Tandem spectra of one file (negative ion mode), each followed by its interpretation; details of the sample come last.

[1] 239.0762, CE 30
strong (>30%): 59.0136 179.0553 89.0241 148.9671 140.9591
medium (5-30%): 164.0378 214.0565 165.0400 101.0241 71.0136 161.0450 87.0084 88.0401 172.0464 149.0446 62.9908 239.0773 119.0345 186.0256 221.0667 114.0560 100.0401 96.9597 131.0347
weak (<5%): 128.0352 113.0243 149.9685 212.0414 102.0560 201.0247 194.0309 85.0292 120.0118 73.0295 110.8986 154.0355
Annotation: The ion is C8H15O8-. Estimated probability 1.00. Elutes at 0.4 min.
Assigned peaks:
m/z 59.0136 C2H3O2-
m/z 71.0136 C3H3O2-
m/z 87.0084 C3H3O3-
m/z 89.0241 C3H5O3-
m/z 101.0241 C4H5O3-
m/z 113.0243 C5H5O3-
m/z 119.0345 C4H7O4-
m/z 131.0347 C5H7O4-
m/z 149.0446 C5H9O5- (C3H6O3 lost)
m/z 161.0450 C6H9O5- (C2H6O3 lost)
m/z 165.0400 C5H9O6- (C3H6O2 lost)
m/z 179.0553 C6H11O6- (C2H4O2 lost)
m/z 221.0667 C8H13O7- (H2O lost)
m/z 239.0773 precursor

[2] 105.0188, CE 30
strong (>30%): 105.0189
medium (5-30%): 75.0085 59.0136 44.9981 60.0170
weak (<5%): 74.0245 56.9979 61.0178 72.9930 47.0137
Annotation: The ion is C3H5O4-. Estimated probability 1.00. Elutes at 0.4 min.
Assigned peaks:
m/z 44.9981 CHO2- (C2H4O2 lost)
m/z 56.9979 C2HO2- (CH4O2 lost)
m/z 59.0136 C2H3O2- (CH2O2 lost)
m/z 72.9930 C2HO3- (CH4O lost)
m/z 75.0085 C2H3O3- (CH2O lost)
m/z 105.0189 precursor

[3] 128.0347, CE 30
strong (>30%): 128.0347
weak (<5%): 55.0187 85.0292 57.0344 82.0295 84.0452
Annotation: The ion is C5H6NO3-. Estimated probability 1.00. Elutes at 0.4 min.
Assigned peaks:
m/z 55.0187 C3H3O- (C2H3NO2 lost)
m/z 57.0344 C3H5O- (C2HNO2 lost)
m/z 82.0295 C4H4NO- (CH2O2 lost)
m/z 84.0452 C4H6NO- (CO2 lost)
m/z 85.0292 C4H5O2- (HNCO lost)
m/z 128.0347 precursor

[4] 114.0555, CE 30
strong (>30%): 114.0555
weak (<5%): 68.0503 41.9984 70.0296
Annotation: The ion is C5H8NO2-. Estimated probability 0.99. Elutes at 0.4 min.
Assigned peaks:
m/z 41.9984 CNO- (C4H8O lost)
m/z 68.0503 C4H6N- (CH2O2 lost)
m/z 70.0296 C3H4NO- (C2H4O lost)
m/z 114.0555 precursor

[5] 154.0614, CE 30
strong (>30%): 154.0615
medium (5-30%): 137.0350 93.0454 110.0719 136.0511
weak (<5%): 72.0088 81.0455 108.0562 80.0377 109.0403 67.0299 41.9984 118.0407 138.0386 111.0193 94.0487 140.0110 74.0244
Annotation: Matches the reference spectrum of histidine. Formula C6H9N3O2, ion [M-H]-, structure C(N)(Cc1cnc[nH]1)C(=O)O. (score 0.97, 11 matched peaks). Elutes at 0.4 min.
Assigned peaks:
m/z 41.9984 CNO-
m/z 67.0299 C3H3N2- (C3H5NO2 lost)
m/z 72.0088 C2H2NO2- (C4H6N2 lost)
m/z 80.0377 C4H4N2-•
m/z 81.0455 C4H5N2- (*Cc1cnc[nH]1)
m/z 93.0454 C5H5N2- (CH3NO2 lost)
m/z 108.0562 C5H6N3- (CH2O2 lost)
m/z 109.0403 C5H5N2O- (CH3NO lost)
m/z 110.0719 C5H8N3- (CO2 lost)
m/z 136.0511 C6H6N3O- (H2O lost)
m/z 137.0350 C6H5N2O2- (NH3 lost)
m/z 154.0615 precursor

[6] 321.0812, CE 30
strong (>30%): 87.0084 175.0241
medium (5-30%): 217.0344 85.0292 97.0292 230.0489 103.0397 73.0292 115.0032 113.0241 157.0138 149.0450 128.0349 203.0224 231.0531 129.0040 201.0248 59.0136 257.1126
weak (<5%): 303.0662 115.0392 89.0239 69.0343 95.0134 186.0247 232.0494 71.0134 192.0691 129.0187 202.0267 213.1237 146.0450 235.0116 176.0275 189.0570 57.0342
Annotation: Ion C12H17O10-, likely [M-H]- of C12H18O10; structure open. Estimated probability 0.96. Elutes at 0.4 min.
Possible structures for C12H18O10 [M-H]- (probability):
Lepidimoic acid, CC1OC(O)C(OC2OC(C(=O)O)=CC(O)C2O)C(O)C1O: 18%
CC(O)C(O)C(O)C(C=O)OC1OC(C(=O)O)=CC(O)C1O: 6%
CC(O)C1OC(O)C(OC2OC(C(=O)O)=CC(O)C2O)C1O: 6%
O=C1OC(C(O)CO)C(O)=C1OC1OC(CO)C(O)CC1O: 3%
not listed: 67%
Assigned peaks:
m/z 59.0136 C2H3O2-
m/z 69.0343 C4H5O-
m/z 73.0292 C3H5O2-
m/z 85.0292 C4H5O2-
m/z 87.0084 C3H3O3-
m/z 89.0239 C3H5O3-
m/z 97.0292 C5H5O2-
m/z 103.0397 C4H7O3-
m/z 113.0241 C5H5O3-
m/z 115.0032 C4H3O4-
m/z 115.0392 C5H7O3-
m/z 129.0040 CH5O7-
m/z 149.0450 C5H9O5-
m/z 157.0138 C6H5O5-
m/z 175.0241 C6H7O6-
m/z 201.0248 C4H9O9-
m/z 217.0344 C8H9O7-

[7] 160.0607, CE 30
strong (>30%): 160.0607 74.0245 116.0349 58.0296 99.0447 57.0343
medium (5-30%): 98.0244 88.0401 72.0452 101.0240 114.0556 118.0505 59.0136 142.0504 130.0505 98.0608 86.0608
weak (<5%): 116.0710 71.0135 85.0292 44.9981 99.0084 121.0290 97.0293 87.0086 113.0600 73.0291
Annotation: The ion is C6H10NO4-. Estimated probability 1.00. Elutes at 0.4 min.
Assigned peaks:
m/z 57.0343 C3H5O-
m/z 58.0296 C2H4NO-
m/z 59.0136 C2H3O2-
m/z 71.0135 C3H3O2- (C3H7NO2 lost)
m/z 72.0452 C3H6NO- (C3H4O3 lost)
m/z 74.0245 C2H4NO2- (C4H6O2 lost)
m/z 85.0292 C4H5O2- (C2H5NO2 lost)
m/z 86.0608 C4H8NO- (C2H2O3 lost)
m/z 88.0401 C3H6NO2- (C3H4O2 lost)
m/z 98.0244 C4H4NO2- (C2H6O2 lost)
m/z 98.0608 C5H8NO- (CH2O3 lost)
m/z 99.0447 C5H7O2- (CH3NO2 lost)
m/z 101.0240 C4H5O3- (C2H5NO lost)
m/z 114.0556 C5H8NO2- (CH2O2 lost)
m/z 116.0349 C4H6NO3- (C2H4O lost)
m/z 116.0710 C5H10NO2- (CO2 lost)
m/z 118.0505 C4H8NO3- (C2H2O lost)
m/z 130.0505 C5H8NO3- (CH2O lost)
m/z 142.0504 C6H8NO3- (H2O lost)
m/z 160.0607 precursor

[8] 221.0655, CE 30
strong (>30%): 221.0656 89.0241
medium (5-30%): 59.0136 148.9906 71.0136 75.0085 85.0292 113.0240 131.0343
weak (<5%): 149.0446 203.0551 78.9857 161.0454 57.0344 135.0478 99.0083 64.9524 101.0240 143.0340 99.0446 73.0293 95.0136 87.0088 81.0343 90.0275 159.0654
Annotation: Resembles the [M-H-H2O]- spectrum of Gluconic acid (O=C(O)C(O)C(O)C(O)C(O)CO, m/z 177.0405); the precursor differs by +C2H4O. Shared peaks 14, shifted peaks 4. Ion formula C8H13O7-. Treat the relationship as a lead only. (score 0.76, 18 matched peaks). Elutes at 0.4 min.
Assigned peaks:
m/z 57.0344 C3H5O-
m/z 59.0136 C2H3O2-
m/z 71.0136 C3H3O2-
m/z 73.0293 C3H5O2-
m/z 75.0085 C2H3O3-
m/z 85.0292 C4H5O2-
m/z 87.0088 C3H3O3-
m/z 89.0241 C3H5O3-
m/z 99.0083 C4H3O3-
m/z 101.0240 C4H5O3-
m/z 113.0240 C5H5O3-
m/z 131.0343 C5H7O4- (C3H6O3 lost)
m/z 143.0340 C6H7O4- (C2H6O3 lost)
m/z 149.0446 C5H9O5- (C3H4O2 lost)
m/z 161.0454 C6H9O5- (C2H4O2 lost)
m/z 203.0551 C8H11O6- (H2O lost)
m/z 221.0656 precursor

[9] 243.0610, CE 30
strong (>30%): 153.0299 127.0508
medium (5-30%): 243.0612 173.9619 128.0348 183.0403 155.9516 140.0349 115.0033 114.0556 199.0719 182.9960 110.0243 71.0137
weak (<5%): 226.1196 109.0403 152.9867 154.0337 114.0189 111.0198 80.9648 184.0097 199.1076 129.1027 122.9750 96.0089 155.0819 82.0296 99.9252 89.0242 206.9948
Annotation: The ion is C9H11N2O6-. Estimated probability 1.00. Elutes at 0.4 min.
Assigned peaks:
m/z 71.0137 C3H3O2-
m/z 109.0403 C5H5N2O-
m/z 110.0243 C5H4NO2-
m/z 114.0189 C4H4NO3-
m/z 114.0556 C5H8NO2-
m/z 115.0033 C4H3O4-
m/z 127.0508 C5H7N2O2-
m/z 128.0348 C5H6NO3-
m/z 140.0349 C6H6NO3-
m/z 153.0299 C6H5N2O3- (C3H6O3 lost)
m/z 183.0403 C7H7N2O4- (C2H4O2 lost)
m/z 199.0719 C8H11N2O4- (CO2 lost)
m/z 243.0612 precursor

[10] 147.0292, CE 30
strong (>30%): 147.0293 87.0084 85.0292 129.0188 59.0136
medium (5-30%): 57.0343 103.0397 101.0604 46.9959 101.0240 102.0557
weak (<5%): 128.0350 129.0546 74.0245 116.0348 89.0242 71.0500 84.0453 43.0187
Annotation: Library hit: Citramalic acid; C5H8O5; [M-H]-; CC(O)(CC(=O)O)C(=O)O. Class: Lipids and lipid-like molecules > Fatty Acyls. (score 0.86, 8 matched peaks). Elutes at 0.4 min.
Assigned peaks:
m/z 43.0187 C2H3O-
m/z 57.0343 C3H5O- (C2H2O4 lost)
m/z 59.0136 C2H3O2- acetate or sugar cross-ring ion
m/z 85.0292 C4H5O2- (CH2O3 lost)
m/z 87.0084 C3H3O3- (C2H4O2 lost)
m/z 101.0240 C4H5O3- (CH2O2 lost)
m/z 103.0397 C4H7O3- (CO2 lost)
m/z 129.0188 C5H5O4- (H2O lost)
m/z 147.0293 precursor

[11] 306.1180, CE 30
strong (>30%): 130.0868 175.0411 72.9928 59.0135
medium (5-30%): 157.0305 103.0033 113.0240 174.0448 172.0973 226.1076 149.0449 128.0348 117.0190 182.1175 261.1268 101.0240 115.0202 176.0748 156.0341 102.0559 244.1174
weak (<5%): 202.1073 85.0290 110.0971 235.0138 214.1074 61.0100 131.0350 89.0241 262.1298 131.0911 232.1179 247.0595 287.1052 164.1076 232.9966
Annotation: Ion C12H20NO8-, likely [M-H]- of C12H21NO8; structure open. Estimated probability 0.93. Elutes at 0.4 min.
Assigned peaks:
m/z 59.0135 C2H3O2-
m/z 72.9928 C2HO3-
m/z 85.0290 C4H5O2-
m/z 89.0241 C3H5O3-
m/z 101.0240 C4H5O3-
m/z 102.0559 C4H8NO2-
m/z 103.0033 C3H3O4-
m/z 110.0971 C7H12N-
m/z 113.0240 C5H5O3-
m/z 117.0190 C4H5O4-
m/z 128.0348 C5H6NO3-
m/z 130.0868 C6H12NO2-
m/z 131.0350 C5H7O4-
m/z 149.0449 C5H9O5-
m/z 172.0973 C8H14NO3-
m/z 182.1175 C10H16NO2-
m/z 202.1073 C9H16NO4-
m/z 214.1074 C10H16NO4- (C2H4O4 lost)
m/z 226.1076 C11H16NO4- (CH4O4 lost)
m/z 244.1174 C11H18NO5- (CH2O3 lost)

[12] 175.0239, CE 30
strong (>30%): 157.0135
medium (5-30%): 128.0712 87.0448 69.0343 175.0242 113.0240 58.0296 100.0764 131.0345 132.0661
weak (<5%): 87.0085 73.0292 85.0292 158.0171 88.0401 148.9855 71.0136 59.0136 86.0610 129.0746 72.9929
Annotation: The ion is C6H7O6-. Estimated probability 1.00. Elutes at 0.4 min.
Assigned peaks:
m/z 69.0343 C4H5O-
m/z 73.0292 C3H5O2-
m/z 85.0292 C4H5O2- (C2H2O4 lost)
m/z 87.0085 C3H3O3- (C3H4O3 lost)
m/z 87.0448 C4H7O2- (C2O4 lost)
m/z 113.0240 C5H5O3- (CH2O3 lost)
m/z 131.0345 C5H7O4- (CO2 lost)
m/z 157.0135 C6H5O5- (H2O lost)
m/z 175.0242 precursor

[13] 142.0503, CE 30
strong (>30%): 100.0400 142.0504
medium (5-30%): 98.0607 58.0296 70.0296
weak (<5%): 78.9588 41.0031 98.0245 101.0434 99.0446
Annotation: The ion is C6H8NO3-. Class: Carboxylic acids and derivatives. Estimated probability 1.00. Elutes at 0.5 min.
Assigned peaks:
m/z 58.0296 C2H4NO- (C4H4O2 lost)
m/z 70.0296 C3H4NO- (C3H4O2 lost)
m/z 98.0607 C5H8NO- (CO2 lost)
m/z 100.0400 C4H6NO2- (C2H2O lost)
m/z 142.0504 precursor

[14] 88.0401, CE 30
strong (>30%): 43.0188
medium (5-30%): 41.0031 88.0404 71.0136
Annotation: The ion is C3H6NO2-. Possibly formed in the source. Estimated probability 1.00. Elutes at 0.5 min.
Assigned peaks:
m/z 41.0031 C2HO- (CH5NO lost)
m/z 43.0188 C2H3O- (CH3NO lost)
m/z 71.0136 C3H3O2- (NH3 lost)
m/z 88.0404 precursor

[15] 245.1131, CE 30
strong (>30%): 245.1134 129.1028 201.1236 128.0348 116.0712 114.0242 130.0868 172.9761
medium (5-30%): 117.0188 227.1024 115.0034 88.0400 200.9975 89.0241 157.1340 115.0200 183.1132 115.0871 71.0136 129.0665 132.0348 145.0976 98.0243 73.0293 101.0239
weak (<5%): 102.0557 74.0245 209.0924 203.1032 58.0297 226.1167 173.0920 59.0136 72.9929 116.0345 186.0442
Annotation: Ion C10H17N2O5-, likely [M-H]- of C10H18N2O5; structure open. Class: Carboxylic acids and derivatives. Estimated probability 1.00. Elutes at 0.5 min.
Assigned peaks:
m/z 58.0297 C2H4NO-
m/z 59.0136 C2H3O2-
m/z 71.0136 C3H3O2-
m/z 72.9929 C2HO3-
m/z 73.0293 C3H5O2-
m/z 74.0245 C2H4NO2-
m/z 88.0400 C3H6NO2-
m/z 89.0241 C3H5O3-
m/z 98.0243 C4H4NO2-
m/z 101.0239 C4H5O3-
m/z 102.0557 C4H8NO2-
m/z 115.0034 C4H3O4-
m/z 115.0871 C5H11N2O-
m/z 116.0345 C4H6NO3-
m/z 116.0712 C5H10NO2-
m/z 117.0188 C4H5O4-
m/z 128.0348 C5H6NO3-
m/z 129.0665 C5H9N2O2-
m/z 129.1028 C6H13N2O-
m/z 130.0868 C6H12NO2-
m/z 145.0976 C6H13N2O2-
m/z 157.1340 C8H17N2O- (C2O4 lost)
m/z 173.0920 C7H13N2O3- (C3H4O2 lost)
m/z 183.1132 C9H15N2O2- (CH2O3 lost)
m/z 201.1236 C9H17N2O3- (CO2 lost)
m/z 203.1032 C8H15N2O4- (C2H2O lost)
m/z 209.0924 C10H13N2O3- (2 H2O lost)
m/z 227.1024 C10H15N2O4- (H2O lost)
m/z 245.1134 precursor

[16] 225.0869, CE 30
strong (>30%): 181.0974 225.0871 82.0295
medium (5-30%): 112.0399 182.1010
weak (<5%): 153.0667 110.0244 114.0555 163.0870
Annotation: The ion is C10H13N2O4-. Class: Carboxylic acids and derivatives. Estimated probability 1.00. Elutes at 0.5 min.
Assigned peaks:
m/z 82.0295 C4H4NO-
m/z 112.0399 C5H6NO2-
m/z 153.0667 C7H9N2O2- (C3H4O2 lost)
m/z 181.0974 C9H13N2O2- (CO2 lost)
m/z 225.0871 precursor

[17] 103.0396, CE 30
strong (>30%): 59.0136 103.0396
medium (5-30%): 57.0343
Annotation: The ion is C4H7O3-. Estimated probability 1.00. Elutes at 0.5 min.
Assigned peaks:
m/z 57.0343 C3H5O- (CH2O2 lost)
m/z 59.0136 C2H3O2- (C2H4O lost)
m/z 103.0396 precursor

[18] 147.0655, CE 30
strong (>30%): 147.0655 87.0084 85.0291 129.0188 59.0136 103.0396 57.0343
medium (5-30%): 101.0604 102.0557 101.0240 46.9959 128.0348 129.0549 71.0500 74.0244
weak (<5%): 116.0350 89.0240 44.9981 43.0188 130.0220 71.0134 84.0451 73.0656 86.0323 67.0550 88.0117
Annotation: The ion is C6H11O4-. Estimated probability 1.00. Elutes at 0.5 min.
Assigned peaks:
m/z 57.0343 C3H5O- (C3H6O3 lost)
m/z 59.0136 C2H3O2- (C4H8O2 lost)
m/z 71.0500 C4H7O- (C2H4O3 lost)
m/z 85.0291 C4H5O2- (C2H6O2 lost)
m/z 87.0084 C3H3O3- (C3H8O lost)
m/z 101.0240 C4H5O3- (C2H6O lost)
m/z 101.0604 C5H9O2- (CH2O2 lost)
m/z 103.0396 C4H7O3- (C2H4O lost)
m/z 129.0549 C6H9O3- (H2O lost)
m/z 147.0655 precursor

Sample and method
Organism: Medicago sativa (alfalfa silage)
Instrument: Thermo Orbitrap Exploris 120
Sample metadata: treatment: Lactiplantibacillus plantarum BX62 inoculation; method: negative mode; material: alfalfa silage; factor: BX62 inoculation; chromatography: Reversed phase; Phenomenex Kinetex HILIC (50 x 2.1 mm, 2.6 μm); sample source: BX62 Silage
Study: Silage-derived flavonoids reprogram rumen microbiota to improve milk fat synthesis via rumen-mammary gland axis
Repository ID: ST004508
